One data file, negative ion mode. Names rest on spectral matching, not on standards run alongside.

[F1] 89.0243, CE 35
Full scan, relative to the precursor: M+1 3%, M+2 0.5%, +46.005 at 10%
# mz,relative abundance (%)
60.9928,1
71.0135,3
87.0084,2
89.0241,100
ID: Main product ions: 71.0135 C3H3O2-, 60.9928 CHO3-. Ion formula C3H5O3-; adduct and structure open. Possibly formed in the source. Confidence 0.99. tR 1.4 min.

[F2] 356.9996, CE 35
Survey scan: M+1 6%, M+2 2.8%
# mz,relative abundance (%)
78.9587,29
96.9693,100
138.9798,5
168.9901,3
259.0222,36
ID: Peaks explained: 259.0222 C6H12O9P-, 138.9798 C2H4O5P-, 96.9693 H2O4P-, 78.9587 O3P-. Ion formula C6H15O13P2-; adduct and structure open. Confidence 0.99. tR 1.5 min.

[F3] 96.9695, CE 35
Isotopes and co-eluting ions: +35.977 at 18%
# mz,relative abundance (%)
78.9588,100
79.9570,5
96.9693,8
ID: Ion formula H2O4P-; adduct and structure open. Possibly formed in the source. Confidence 0.97. tR 1.5 min.

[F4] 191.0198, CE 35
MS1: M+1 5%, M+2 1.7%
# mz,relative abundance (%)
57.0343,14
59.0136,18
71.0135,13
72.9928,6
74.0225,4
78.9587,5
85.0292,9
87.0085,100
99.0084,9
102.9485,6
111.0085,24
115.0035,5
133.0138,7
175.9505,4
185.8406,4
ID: Peaks explained: 111.0085 C5H3O3-, 87.0085 C3H3O3-, 59.0136 C2H3O2-. Ion C6H7O7-, likely [M-H]- of C6H8O7; structure open. Confidence 0.97. tR 1.5 min.
Ranked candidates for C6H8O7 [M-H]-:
- 12% 3,5,6-trihydroxy-4-oxooxane-2-carboxylic acid, O=C1C(O)C(O)OC(C(=O)O)C1O
- 8% O=CC(O)C(O)C(=O)C(O)C(=O)O (in silico)
- 7% Glucaro-1,4-lactone, O=C1OC(C(O)C(=O)O)C(O)C1O
- 73% none of these

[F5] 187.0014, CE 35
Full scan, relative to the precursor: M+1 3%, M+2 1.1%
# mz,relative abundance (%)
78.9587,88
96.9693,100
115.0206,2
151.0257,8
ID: Main product ions: 96.9693 H2O4P-, 78.9587 O3P-. Ion C3H8O7P-, likely [M-H]- of C3H9O7P; structure open. Class: Organic phosphoric acids and derivatives. Confidence 0.99. tR 1.5 min.
Ranked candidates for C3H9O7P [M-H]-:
- 32% [(2R)-2,3,3-trihydroxypropyl] dihydrogen phosphate, O=P(O)(O)OCC(O)C(O)O
- 11% 1,2,3-trihydroxypropyl dihydrogen phosphate, O=P(O)(O)OC(O)C(O)CO
- 6% 2,2,3-trihydroxypropyl dihydrogen phosphate, O=P(O)(O)OCC(O)(O)CO
- 3% CC(O)C(O)(O)OP(=O)(O)O (in silico)
- 48% none of these

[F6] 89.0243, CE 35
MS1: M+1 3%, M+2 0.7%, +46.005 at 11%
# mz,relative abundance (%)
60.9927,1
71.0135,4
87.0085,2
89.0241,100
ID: Fragments: 71.0135 C3H3O2-, 60.9927 CHO3-. Ion formula C3H5O3-; adduct and structure open. Possibly formed in the source. Confidence 0.99. tR 1.5 min.

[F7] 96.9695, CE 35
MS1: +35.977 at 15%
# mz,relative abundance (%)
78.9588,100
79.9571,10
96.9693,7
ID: Ion formula H2O4P-; adduct and structure open. Possibly formed in the source. Confidence 0.95. tR 1.5 min.

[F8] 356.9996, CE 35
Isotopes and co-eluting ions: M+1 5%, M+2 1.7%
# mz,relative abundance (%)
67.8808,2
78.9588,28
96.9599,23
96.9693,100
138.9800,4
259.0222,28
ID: Fragments: 259.0222 C6H12O9P-, 96.9693 H2O4P-. Ion formula C6H15O13P2-; adduct and structure open. Confidence 0.99. tR 1.5 min.

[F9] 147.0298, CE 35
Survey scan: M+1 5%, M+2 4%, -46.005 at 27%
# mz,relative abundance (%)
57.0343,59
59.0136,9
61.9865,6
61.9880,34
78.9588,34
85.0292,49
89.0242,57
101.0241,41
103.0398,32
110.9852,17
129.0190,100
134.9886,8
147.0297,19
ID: Ion formula C5H7O5-; adduct and structure open. Confidence 1.00. tR 1.6 min.

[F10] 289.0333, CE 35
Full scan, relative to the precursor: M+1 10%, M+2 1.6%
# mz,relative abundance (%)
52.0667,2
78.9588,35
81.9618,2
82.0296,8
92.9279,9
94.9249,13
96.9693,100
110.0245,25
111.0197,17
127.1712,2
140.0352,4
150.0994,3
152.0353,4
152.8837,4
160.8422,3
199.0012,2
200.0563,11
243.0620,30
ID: Assigned ions: 96.9693 H2O4P-, 78.9588 O3P-. Ion C7H14O10P-, likely [M-H]- of C7H15O10P; structure open. Confidence 0.99. tR 1.6 min.
Ranked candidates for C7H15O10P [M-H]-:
- 30% Sedoheptulose 7-phosphate, O=C(CO)C(O)C(O)C(O)C(O)COP(=O)(O)O
- 3% O=P(O)(O)OCC1OC(O)(CO)C(O)C(O)C1O
- 67% none of these

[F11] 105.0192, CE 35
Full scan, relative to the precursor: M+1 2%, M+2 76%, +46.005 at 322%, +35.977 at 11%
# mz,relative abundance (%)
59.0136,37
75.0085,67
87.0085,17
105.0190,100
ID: Fragment formulas: 87.0085 C3H3O3-, 75.0085 C2H3O3-, 59.0136 C2H3O2-. Ion formula C3H5O4-; adduct and structure open. Confidence 1.00. tR 1.6 min.

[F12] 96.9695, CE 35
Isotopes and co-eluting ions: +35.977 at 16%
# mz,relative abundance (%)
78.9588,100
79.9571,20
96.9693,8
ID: Ion formula H2O4P-; adduct and structure open. Possibly formed in the source. Confidence 0.95. tR 1.6 min.

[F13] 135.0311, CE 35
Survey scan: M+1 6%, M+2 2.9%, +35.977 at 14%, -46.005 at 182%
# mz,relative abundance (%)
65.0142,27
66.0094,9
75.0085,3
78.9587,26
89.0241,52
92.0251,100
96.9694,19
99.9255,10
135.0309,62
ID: Fragments: 92.0251 C4H2N3-, 65.0142 C3HN2-. Ion formula C5H3N4O-; adduct and structure open. Confidence 0.99. tR 1.7 min.

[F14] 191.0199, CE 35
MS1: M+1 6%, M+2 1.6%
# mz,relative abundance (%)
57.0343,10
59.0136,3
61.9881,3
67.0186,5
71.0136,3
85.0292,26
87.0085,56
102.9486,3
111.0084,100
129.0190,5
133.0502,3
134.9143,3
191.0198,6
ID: Assigned ions: 111.0084 C5H3O3-, 87.0085 C3H3O3-, 85.0292 C4H5O2-. Putatively Citric acid (C6H8O7, [M-H]-): O=C(O)CC(O)(CC(=O)O)C(=O)O. tR 1.7 min.

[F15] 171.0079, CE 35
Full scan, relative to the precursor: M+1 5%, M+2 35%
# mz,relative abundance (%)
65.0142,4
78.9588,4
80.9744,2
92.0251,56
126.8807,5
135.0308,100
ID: Ion formula C5H4ClN4O-; adduct and structure open. Confidence 1.00. tR 1.8 min.
Ranked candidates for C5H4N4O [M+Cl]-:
- 30% Hypoxanthine, Oc1ncnc2nc[nH]c12
- 70% none of these

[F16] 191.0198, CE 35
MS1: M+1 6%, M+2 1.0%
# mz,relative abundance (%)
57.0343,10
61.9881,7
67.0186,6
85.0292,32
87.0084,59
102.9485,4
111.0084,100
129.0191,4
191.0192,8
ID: Main product ions: 111.0084 C5H3O3-, 87.0084 C3H3O3-. Citric acid, C6H8O7, [M-H]-, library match (level 2). SMILES O=C(O)CC(O)(CC(=O)O)C(=O)O. tR 1.8 min.

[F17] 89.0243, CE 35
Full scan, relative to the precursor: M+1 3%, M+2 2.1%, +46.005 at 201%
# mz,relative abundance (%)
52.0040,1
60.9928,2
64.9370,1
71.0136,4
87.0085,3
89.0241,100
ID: Fragment formulas: 71.0136 C3H3O2-, 60.9928 CHO3-. Ion formula C3H5O3-; adduct and structure open. Confidence 1.00. tR 1.9 min.

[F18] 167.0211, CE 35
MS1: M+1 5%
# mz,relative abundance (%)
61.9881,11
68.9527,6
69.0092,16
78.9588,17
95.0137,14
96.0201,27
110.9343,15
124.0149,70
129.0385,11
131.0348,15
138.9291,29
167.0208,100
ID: Fragments: 124.0149 C4H2N3O2-, 96.0201 C3H2N3O-, 69.0092 C2HN2O-. Ion formula C5H3N4O3-; adduct and structure open. Confidence 1.00. tR 1.9 min.

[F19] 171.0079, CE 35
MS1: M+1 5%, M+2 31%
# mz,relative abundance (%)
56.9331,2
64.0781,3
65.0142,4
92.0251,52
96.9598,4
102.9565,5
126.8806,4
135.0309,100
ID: Fragment formulas: 135.0309 C5H3N4O-, 92.0251 C4H2N3-. Ion formula C5H4ClN4O-; adduct and structure open. Confidence 1.00. tR 1.9 min.
Ranked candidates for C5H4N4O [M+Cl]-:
- 30% Hypoxanthine, Oc1ncnc2nc[nH]c12
- 70% none of these

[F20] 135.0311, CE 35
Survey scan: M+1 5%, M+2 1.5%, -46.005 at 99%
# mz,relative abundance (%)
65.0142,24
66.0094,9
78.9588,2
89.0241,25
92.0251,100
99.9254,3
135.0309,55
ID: Fragments: 92.0251 C4H2N3-, 65.0142 C3HN2-. Ion formula C5H3N4O-; adduct and structure open. Confidence 0.99. tR 1.9 min.

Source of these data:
Sample origin: Homo sapiens
Acquired on: Thermo Fusion Tribrid Orbitrap
Preparation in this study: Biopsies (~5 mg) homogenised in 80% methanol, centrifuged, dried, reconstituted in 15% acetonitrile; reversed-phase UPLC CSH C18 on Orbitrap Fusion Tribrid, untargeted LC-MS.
Clinical group: ulcerative colitis
Treatment: before FMT-AID
Material: colon biopsy
Run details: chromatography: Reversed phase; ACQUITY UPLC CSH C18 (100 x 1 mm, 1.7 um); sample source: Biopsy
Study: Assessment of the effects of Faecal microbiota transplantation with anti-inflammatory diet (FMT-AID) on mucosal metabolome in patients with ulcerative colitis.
